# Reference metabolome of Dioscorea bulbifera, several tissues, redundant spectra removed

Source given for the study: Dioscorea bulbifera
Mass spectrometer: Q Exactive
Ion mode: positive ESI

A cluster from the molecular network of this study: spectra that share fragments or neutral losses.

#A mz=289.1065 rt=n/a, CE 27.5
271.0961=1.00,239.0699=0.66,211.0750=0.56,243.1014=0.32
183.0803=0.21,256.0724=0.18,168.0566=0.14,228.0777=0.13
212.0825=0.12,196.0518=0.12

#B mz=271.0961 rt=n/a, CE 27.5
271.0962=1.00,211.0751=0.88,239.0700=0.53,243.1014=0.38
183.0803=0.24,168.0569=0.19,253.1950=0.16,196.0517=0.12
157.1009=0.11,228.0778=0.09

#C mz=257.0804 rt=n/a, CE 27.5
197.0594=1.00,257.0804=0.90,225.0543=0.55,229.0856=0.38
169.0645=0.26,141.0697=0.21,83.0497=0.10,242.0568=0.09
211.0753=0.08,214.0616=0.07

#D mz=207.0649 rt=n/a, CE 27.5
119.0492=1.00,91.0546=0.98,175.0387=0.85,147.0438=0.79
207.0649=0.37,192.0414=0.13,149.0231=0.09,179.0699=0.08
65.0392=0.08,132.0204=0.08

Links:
D to C: +50.0155, +C4H2
C to B: +14.0157, +CH2
B to A: +18.0104, +H2O

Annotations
D: Sinapic acid, C11H12O5, [M+H-H2O]+, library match (level 2). SMILES COc1cc(C=CC(=O)O)cc(OC)c1O
C: Composition C15H13O4+; not identified further.
B: Composition C16H15O4+; not identified further.
A: Likely formula C16H16O5 ([M+H]+, ion C16H17O5+).
